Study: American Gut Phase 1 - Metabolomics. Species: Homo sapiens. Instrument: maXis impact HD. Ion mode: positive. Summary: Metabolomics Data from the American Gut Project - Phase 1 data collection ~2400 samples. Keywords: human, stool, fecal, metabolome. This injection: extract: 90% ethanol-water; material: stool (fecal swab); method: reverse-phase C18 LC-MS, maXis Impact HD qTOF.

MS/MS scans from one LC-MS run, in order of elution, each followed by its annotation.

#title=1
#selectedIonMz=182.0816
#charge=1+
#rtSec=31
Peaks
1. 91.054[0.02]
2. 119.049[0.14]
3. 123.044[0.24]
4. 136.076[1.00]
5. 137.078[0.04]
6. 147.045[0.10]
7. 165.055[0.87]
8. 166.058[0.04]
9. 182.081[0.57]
Tyrosine, C9H11NO3, [M+H]+, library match (level 2). SMILES NC(Cc1ccc(O)cc1)C(=O)O.
Peaks:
m/z 119.049 C8H7O+ (loss of CH5NO2)
m/z 123.044 C7H7O2+ (loss of C2H5NO)
m/z 136.076 C8H10NO+ (loss of CH2O2)
m/z 147.045 C9H7O2+ (loss of H2O + NH3)
m/z 165.055 C9H9O3+ (loss of NH3)
m/z 182.081 precursor

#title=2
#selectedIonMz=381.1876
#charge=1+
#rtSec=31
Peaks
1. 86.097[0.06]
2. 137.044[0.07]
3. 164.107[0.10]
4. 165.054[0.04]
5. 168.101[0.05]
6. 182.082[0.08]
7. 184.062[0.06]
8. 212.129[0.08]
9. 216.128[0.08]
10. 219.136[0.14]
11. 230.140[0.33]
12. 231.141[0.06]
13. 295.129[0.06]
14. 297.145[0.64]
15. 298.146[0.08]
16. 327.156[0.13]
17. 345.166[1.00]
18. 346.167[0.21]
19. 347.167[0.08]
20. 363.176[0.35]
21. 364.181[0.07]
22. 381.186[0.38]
Likely formula C15H28N2O9 ([M+H]+, ion C15H29N2O9+).
Peaks:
m/z 86.097 C5H12N+
m/z 137.044 C4H9O5+
m/z 164.107 C10H14NO+
m/z 165.054 C9H9O3+
m/z 182.082 C9H12NO3+ (loss of C6H17NO6)
m/z 212.129 C11H18NO3+ (loss of C4H11NO6)
m/z 230.140 C11H20NO4+ (loss of C4H9NO5)
m/z 295.129 C14H19N2O5+ (loss of CH10O4)
m/z 297.145 C14H21N2O5+ (loss of CH8O4)
m/z 327.156 C15H23N2O6+ (loss of 3 H2O)
m/z 345.166 C15H25N2O7+ (loss of 2 H2O)
m/z 363.176 C15H27N2O8+ (loss of H2O)
m/z 381.186 precursor

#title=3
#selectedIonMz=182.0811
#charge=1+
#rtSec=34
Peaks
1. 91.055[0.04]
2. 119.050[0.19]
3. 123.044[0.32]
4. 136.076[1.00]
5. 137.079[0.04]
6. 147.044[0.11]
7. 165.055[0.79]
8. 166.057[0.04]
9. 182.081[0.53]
Neutral formula C9H11NO3 ([M+H]+); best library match Tyrosine, SMILES NC(Cc1ccc(O)cc1)C(=O)O.
Peaks:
m/z 91.055 C7H7+ (loss of C2H5NO3)
m/z 119.050 C8H7O+ (loss of CH5NO2)
m/z 123.044 C7H7O2+ (loss of C2H5NO)
m/z 136.076 C8H10NO+ (loss of CH2O2)
m/z 147.044 C9H7O2+ (loss of H2O + NH3)
m/z 165.055 C9H9O3+ (loss of NH3)
m/z 182.081 precursor

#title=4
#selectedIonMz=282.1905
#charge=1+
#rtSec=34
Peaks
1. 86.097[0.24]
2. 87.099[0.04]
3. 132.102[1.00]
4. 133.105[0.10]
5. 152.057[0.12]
Likely formula C12H27NO6 ([M+H]+, ion C12H28NO6+).
Peaks:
m/z 86.097 C5H12N+ (loss of C7H16O6)
m/z 132.102 C6H14NO2+ (loss of C6H14O4)
Candidates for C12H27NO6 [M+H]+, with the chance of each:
OCCOCCOCCOCCN(CCO)CCO 0.12
OCCOCCNCCOCCOCCOCCO 0.06
none of these 0.82

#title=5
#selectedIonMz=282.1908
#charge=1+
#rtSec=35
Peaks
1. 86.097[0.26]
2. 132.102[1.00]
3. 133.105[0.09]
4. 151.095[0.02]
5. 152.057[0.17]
Likely formula C12H27NO6 ([M+H]+, ion C12H28NO6+).
Peaks:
m/z 86.097 C5H12N+ (loss of C7H16O6)
m/z 132.102 C6H14NO2+ (loss of C6H14O4)
Candidates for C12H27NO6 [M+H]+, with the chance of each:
OCCOCCOCCOCCN(CCO)CCO 0.12
OCCOCCNCCOCCOCCOCCO 0.06
none of these 0.82

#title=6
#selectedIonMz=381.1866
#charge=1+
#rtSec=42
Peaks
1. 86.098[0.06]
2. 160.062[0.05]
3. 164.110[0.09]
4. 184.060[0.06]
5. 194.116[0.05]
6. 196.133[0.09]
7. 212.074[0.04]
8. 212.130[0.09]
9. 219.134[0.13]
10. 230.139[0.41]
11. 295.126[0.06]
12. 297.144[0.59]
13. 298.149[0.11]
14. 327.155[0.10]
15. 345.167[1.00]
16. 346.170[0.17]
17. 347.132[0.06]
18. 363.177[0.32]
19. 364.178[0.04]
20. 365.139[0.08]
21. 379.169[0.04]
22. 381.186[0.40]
Likely formula C15H28N2O9 ([M+H]+, ion C15H29N2O9+). Likely class: Carboxylic acids and derivatives.
Peaks:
m/z 86.098 C5H12N+
m/z 184.060 C8H10NO4+ (loss of C7H19NO5)
m/z 196.133 C11H18NO2+ (loss of C4H11NO7)
m/z 219.134 C9H19N2O4+ (loss of C6H10O5)
m/z 230.139 C11H20NO4+ (loss of C4H9NO5)
m/z 297.144 C14H21N2O5+ (loss of CH8O4)
m/z 327.155 C15H23N2O6+ (loss of 3 H2O)
m/z 345.167 C15H25N2O7+ (loss of 2 H2O)
m/z 363.177 C15H27N2O8+ (loss of H2O)
m/z 381.186 precursor

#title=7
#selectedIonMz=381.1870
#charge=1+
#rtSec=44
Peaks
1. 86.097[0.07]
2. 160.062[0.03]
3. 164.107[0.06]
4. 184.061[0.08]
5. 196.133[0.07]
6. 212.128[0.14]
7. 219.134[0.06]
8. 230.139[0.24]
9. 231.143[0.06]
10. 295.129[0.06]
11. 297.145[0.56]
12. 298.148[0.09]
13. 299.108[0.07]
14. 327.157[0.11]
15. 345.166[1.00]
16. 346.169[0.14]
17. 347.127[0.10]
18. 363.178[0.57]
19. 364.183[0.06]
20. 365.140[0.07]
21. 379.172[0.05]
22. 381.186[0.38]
Likely formula C15H28N2O9 ([M+H]+, ion C15H29N2O9+). Likely class: Carboxylic acids and derivatives.
Peaks:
m/z 86.097 C5H12N+
m/z 164.107 C10H14NO+
m/z 184.061 C8H10NO4+ (loss of C7H19NO5)
m/z 196.133 C11H18NO2+ (loss of C4H11NO7)
m/z 212.128 C11H18NO3+ (loss of C4H11NO6)
m/z 219.134 C9H19N2O4+ (loss of C6H10O5)
m/z 230.139 C11H20NO4+ (loss of C4H9NO5)
m/z 295.129 C14H19N2O5+ (loss of CH10O4)
m/z 297.145 C14H21N2O5+ (loss of CH8O4)
m/z 299.108 C9H19N2O9+ (loss of C6H10)
m/z 327.157 C15H23N2O6+ (loss of 3 H2O)
m/z 345.166 C15H25N2O7+ (loss of 2 H2O)
m/z 363.178 C15H27N2O8+ (loss of H2O)
m/z 381.186 precursor

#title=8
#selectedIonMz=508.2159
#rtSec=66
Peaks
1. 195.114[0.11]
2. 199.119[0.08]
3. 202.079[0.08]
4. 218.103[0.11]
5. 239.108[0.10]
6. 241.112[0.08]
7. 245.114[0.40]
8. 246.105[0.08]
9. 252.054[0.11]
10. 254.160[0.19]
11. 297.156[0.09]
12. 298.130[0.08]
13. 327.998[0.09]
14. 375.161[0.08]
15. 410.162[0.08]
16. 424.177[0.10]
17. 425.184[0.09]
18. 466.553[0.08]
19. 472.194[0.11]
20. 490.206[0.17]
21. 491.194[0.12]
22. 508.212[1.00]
Unknown.

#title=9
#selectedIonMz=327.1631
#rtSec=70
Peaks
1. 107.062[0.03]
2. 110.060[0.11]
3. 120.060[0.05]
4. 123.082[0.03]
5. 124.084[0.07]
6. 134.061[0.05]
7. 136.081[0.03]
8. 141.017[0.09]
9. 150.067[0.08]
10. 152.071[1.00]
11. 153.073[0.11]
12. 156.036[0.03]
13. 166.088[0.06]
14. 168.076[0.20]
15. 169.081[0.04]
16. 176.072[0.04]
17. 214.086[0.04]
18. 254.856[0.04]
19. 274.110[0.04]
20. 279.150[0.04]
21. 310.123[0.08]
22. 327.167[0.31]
No confident match or formula.

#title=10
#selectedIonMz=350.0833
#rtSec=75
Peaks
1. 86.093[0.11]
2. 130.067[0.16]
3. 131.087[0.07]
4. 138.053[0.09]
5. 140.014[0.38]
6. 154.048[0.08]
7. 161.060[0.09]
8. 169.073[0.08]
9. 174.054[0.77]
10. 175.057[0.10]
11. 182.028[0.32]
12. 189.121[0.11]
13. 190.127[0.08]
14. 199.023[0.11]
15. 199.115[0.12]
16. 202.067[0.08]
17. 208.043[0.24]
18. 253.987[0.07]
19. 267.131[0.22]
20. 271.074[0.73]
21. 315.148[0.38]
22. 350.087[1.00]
Not annotated.

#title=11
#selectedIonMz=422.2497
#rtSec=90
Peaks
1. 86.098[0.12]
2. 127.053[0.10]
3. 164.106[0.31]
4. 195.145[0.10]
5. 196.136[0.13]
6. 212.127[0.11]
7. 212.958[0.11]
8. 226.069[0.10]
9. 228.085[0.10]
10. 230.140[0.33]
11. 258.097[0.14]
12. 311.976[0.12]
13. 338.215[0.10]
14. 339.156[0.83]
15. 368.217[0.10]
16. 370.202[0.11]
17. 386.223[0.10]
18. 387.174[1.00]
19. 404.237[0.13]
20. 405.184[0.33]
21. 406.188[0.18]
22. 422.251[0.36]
Unknown.

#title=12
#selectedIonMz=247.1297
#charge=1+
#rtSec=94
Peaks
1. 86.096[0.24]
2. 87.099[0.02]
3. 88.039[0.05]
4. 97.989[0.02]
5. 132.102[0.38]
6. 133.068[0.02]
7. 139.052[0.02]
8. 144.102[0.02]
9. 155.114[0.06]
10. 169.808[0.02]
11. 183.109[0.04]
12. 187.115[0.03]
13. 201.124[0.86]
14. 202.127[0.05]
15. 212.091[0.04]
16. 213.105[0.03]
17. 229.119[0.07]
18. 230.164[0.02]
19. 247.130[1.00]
Likely formula C10H18N2O5 ([M+H]+, ion C10H19N2O5+).
Peaks:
m/z 86.096 C5H12N+ (loss of C5H7NO5)
m/z 88.039 C3H6NO2+ (loss of C7H13NO3)
m/z 132.102 C6H14NO2+ (loss of C4H5NO3)
m/z 201.124 C9H17N2O3+ (loss of CH2O2)
m/z 229.119 C10H17N2O4+ (loss of H2O)
m/z 247.130 precursor
Candidates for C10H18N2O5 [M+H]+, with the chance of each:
beta-Aspartylleucine, CC(C)CC(NC(=O)CC(N)C(=O)O)C(=O)O 0.17
beta-Asp-Ile, CCC(C)C(NC(=O)CC(N)C(=O)O)C(=O)O 0.11
Asp-Ile, CCC(C)C(NC(=O)C(N)CC(=O)O)C(=O)O 0.06
aspartylleucine, CC(C)CC(NC(=O)C(N)CC(=O)O)C(=O)O 0.04
none of these 0.62

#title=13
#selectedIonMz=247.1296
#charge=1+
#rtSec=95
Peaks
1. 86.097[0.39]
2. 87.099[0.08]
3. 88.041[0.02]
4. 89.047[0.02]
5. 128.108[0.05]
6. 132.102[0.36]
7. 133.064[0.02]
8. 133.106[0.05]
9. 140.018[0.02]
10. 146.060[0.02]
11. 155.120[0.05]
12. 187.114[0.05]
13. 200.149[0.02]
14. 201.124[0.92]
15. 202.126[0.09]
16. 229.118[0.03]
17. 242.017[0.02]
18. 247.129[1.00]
Likely formula C10H18N2O5 ([M+H]+, ion C10H19N2O5+).
Peaks:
m/z 86.097 C5H12N+ (loss of C5H7NO5)
m/z 132.102 C6H14NO2+ (loss of C4H5NO3)
m/z 201.124 C9H17N2O3+ (loss of CH2O2)
m/z 247.129 precursor
Candidates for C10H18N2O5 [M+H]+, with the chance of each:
beta-Aspartylleucine, CC(C)CC(NC(=O)CC(N)C(=O)O)C(=O)O 0.17
beta-Asp-Ile, CCC(C)C(NC(=O)CC(N)C(=O)O)C(=O)O 0.11
Asp-Ile, CCC(C)C(NC(=O)C(N)CC(=O)O)C(=O)O 0.06
aspartylleucine, CC(C)CC(NC(=O)C(N)CC(=O)O)C(=O)O 0.04
none of these 0.62

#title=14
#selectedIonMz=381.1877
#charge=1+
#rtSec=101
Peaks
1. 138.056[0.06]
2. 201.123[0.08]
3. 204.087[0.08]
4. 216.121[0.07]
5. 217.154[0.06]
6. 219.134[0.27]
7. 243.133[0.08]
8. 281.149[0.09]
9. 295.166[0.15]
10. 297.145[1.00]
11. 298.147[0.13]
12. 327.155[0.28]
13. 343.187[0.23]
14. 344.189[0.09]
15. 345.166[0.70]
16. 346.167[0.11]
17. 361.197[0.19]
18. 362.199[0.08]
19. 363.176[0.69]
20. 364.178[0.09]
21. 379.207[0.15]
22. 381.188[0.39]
Likely formula C15H28N2O9 ([M+H]+, ion C15H29N2O9+).
Peaks:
m/z 201.123 C9H17N2O3+ (loss of C6H12O6)
m/z 204.087 C8H14NO5+ (loss of C7H15NO4)
m/z 219.134 C9H19N2O4+ (loss of C6H10O5)
m/z 297.145 C14H21N2O5+ (loss of CH8O4)
m/z 345.166 C15H25N2O7+ (loss of 2 H2O)
m/z 363.176 C15H27N2O8+ (loss of H2O)
m/z 381.188 precursor

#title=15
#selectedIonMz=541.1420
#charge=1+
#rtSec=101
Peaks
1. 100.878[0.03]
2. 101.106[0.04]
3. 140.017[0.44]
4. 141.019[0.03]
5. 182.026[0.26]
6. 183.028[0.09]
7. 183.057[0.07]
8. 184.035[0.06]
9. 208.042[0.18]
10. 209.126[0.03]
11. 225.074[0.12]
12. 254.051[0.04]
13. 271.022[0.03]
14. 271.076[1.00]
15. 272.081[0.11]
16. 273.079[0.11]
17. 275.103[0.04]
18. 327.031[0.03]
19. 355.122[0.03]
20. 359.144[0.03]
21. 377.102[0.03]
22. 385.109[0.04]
Ion formula C22H29N4O8S2+; adduct and structure open.
Peaks:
m/z 140.017 C6H6NOS+
m/z 182.026 C6H6N4OS+•
m/z 208.042 C8H8N4OS+•

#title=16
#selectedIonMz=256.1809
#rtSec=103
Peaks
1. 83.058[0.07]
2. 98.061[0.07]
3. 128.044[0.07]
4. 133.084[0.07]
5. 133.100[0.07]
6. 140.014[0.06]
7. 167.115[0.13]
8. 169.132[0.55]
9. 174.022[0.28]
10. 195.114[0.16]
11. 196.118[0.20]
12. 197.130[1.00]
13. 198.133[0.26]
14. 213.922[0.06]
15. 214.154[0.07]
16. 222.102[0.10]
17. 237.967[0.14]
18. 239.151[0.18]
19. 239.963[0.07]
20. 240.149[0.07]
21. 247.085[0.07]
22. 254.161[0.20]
Unassigned.

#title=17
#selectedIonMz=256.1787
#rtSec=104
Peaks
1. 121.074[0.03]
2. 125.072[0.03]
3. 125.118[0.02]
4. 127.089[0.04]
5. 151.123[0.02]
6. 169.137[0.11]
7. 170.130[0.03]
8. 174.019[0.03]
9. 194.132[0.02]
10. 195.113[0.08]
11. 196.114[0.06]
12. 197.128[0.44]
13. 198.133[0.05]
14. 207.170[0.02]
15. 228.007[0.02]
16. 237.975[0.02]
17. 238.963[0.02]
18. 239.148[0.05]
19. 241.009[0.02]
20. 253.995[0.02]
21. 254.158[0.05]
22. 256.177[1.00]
No annotation.

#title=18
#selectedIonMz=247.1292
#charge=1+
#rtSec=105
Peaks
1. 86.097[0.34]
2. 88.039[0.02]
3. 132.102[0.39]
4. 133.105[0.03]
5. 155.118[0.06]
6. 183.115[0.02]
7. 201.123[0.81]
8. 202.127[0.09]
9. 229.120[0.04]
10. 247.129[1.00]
Ion formula C10H19N2O5+; adduct and structure open.
Peaks:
m/z 86.097 C5H12N+ (loss of C5H7NO5)
m/z 132.102 C6H14NO2+ (loss of C4H5NO3)
m/z 155.118 C8H15N2O+ (loss of C2H4O4)
m/z 201.123 C9H17N2O3+ (loss of CH2O2)
m/z 247.129 precursor

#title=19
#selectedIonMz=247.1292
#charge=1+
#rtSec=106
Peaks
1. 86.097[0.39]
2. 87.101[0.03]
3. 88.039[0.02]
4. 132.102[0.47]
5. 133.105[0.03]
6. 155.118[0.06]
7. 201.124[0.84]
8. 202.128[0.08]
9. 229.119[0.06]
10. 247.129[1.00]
Ion formula C10H19N2O5+; adduct and structure open.
Peaks:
m/z 86.097 C5H12N+ (loss of C5H7NO5)
m/z 132.102 C6H14NO2+ (loss of C4H5NO3)
m/z 155.118 C8H15N2O+ (loss of C2H4O4)
m/z 201.124 C9H17N2O3+ (loss of CH2O2)
m/z 229.119 C10H17N2O4+ (loss of H2O)
m/z 247.129 precursor

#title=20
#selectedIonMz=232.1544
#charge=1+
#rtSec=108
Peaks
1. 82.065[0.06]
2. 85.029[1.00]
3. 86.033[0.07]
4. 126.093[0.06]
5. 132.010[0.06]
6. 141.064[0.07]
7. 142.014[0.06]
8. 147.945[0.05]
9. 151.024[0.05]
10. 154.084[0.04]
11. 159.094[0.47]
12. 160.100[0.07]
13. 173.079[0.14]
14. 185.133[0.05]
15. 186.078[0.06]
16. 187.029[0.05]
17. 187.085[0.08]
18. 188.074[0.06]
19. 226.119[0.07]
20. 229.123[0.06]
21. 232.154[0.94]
Ion formula C11H22NO4+; adduct and structure open.
Peaks:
m/z 82.065 C5H8N+ (loss of C6H14O4)
m/z 85.029 C4H5O2+ (loss of C7H17NO2)
m/z 232.154 precursor

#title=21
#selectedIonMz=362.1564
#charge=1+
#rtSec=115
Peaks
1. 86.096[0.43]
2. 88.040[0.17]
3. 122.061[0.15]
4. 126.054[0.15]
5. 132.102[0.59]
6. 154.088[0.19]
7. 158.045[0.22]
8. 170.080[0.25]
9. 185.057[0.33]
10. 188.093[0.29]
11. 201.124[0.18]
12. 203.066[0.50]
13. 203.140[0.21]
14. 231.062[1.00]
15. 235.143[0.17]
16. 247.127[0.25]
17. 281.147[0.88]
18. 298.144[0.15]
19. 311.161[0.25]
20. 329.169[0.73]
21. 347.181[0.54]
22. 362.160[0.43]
Likely formula C14H23N3O8 ([M+H]+, ion C14H24N3O8+).
Peaks:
m/z 86.096 C5H12N+
m/z 88.040 C3H6NO2+
m/z 122.061 C7H8NO+
m/z 132.102 C6H14NO2+
m/z 158.045 C6H8NO4+
m/z 185.057 C7H9N2O4+ (loss of C7H15NO4)
m/z 188.093 C8H14NO4+ (loss of C6H10N2O4)
m/z 201.124 C9H17N2O3+ (loss of C5H7NO5)
m/z 203.066 C7H11N2O5+ (loss of C7H13NO3)
m/z 203.140 C9H19N2O3+ (loss of C5H5NO5)
m/z 231.062 C8H11N2O6+ (loss of C6H13NO2)
m/z 362.160 precursor
Candidates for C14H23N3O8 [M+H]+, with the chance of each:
Asp-Asp-Leu, CC(C)CC(NC(=O)C(CC(=O)O)NC(=O)C(N)CC(=O)O)C(=O)O 0.06
Asp-Asp-Ile, CCC(C)C(NC(=O)C(CC(=O)O)NC(=O)C(N)CC(=O)O)C(=O)O 0.06
none of these 0.88

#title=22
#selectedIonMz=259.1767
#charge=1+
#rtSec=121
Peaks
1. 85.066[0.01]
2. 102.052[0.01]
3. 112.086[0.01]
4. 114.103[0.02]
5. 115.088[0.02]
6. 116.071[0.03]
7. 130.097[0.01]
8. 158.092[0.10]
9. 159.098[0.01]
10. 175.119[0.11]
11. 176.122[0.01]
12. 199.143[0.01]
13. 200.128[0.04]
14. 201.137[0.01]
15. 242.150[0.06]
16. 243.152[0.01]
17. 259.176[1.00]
Likely formula C11H22N4O3 ([M+H]+, ion C11H23N4O3+).
Peaks:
m/z 85.066 C5H9O+ (loss of C6H14N4O2)
m/z 114.103 C5H12N3+ (loss of C6H11NO3)
m/z 116.071 C5H10NO2+ (loss of C6H13N3O)
m/z 130.097 C5H12N3O+ (loss of C6H11NO2)
m/z 158.092 C6H12N3O2+ (loss of C5H11NO)
m/z 175.119 C6H15N4O2+ (loss of C5H8O)
m/z 200.128 C10H18NO3+ (loss of CH5N3)
m/z 242.150 C11H20N3O3+ (loss of NH3)
m/z 259.176 precursor

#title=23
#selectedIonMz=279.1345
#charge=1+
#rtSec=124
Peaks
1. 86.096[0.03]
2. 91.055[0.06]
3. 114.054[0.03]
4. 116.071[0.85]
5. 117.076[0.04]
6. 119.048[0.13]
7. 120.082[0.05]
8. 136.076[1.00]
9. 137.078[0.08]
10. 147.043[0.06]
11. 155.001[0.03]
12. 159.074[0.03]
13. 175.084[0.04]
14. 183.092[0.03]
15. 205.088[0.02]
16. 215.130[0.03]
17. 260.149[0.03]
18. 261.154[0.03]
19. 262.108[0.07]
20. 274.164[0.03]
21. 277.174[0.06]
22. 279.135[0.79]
Neutral formula C14H18N2O4 ([M+H]+); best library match tyrosyl-proline, SMILES NC(Cc1ccc(O)cc1)C(=O)N1CCCC1C(=O)O.
Peaks:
m/z 86.096 C5H12N+ (loss of C9H7NO4)
m/z 91.055 C7H7+ benzyl/tropylium
m/z 114.054 C5H8NO2+ (loss of C9H11NO2)
m/z 116.071 C5H10NO2+ (loss of C9H9NO2)
m/z 120.082 C8H10N+ phenylalanine immonium
m/z 136.076 C8H10NO+ tyrosine immonium
m/z 262.108 C14H16NO4+ (loss of NH3)
m/z 279.135 precursor

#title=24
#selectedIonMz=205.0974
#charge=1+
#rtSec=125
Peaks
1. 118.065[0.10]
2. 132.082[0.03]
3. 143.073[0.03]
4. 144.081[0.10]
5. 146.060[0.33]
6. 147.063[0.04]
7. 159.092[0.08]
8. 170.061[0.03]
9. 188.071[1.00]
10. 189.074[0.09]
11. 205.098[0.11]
[M+H]+ of Tryptophan (C11H12N2O2); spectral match. NC(Cc1c[nH]c2ccccc12)C(=O)O The spectrum does not separate it from O=C(O)CNCc1c[nH]c2ccccc12.
Peaks:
m/z 118.065 C8H8N+ (loss of C3H5NO2)
m/z 132.082 C9H10N+ (loss of C2H3NO2)
m/z 144.081 C10H10N+ (loss of CH3NO2)
m/z 146.060 C9H8NO+ (loss of C2H5NO)
m/z 159.092 C10H11N2+ (loss of CH2O2)
m/z 170.061 C11H8NO+ (loss of H2O + NH3)
m/z 188.071 C11H10NO2+ (loss of NH3)
m/z 205.098 precursor

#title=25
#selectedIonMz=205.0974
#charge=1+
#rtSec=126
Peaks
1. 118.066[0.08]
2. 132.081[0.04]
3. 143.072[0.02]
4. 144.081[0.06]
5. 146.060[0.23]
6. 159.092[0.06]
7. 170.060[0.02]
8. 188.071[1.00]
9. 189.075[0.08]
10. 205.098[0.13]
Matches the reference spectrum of Tryptophan. Formula C11H12N2O2, ion [M+H]+, structure NC(Cc1c[nH]c2ccccc12)C(=O)O. Ambiguous: O=C(O)CNCc1c[nH]c2ccccc12 fits too.
Peaks:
m/z 118.066 C8H8N+ (loss of C3H5NO2)
m/z 132.081 C9H10N+ (loss of C2H3NO2)
m/z 144.081 C10H10N+ (loss of CH3NO2)
m/z 146.060 C9H8NO+ (loss of C2H5NO)
m/z 159.092 C10H11N2+ (loss of CH2O2)
m/z 170.060 C11H8NO+ (loss of H2O + NH3)
m/z 188.071 C11H10NO2+ (loss of NH3)
m/z 205.098 precursor
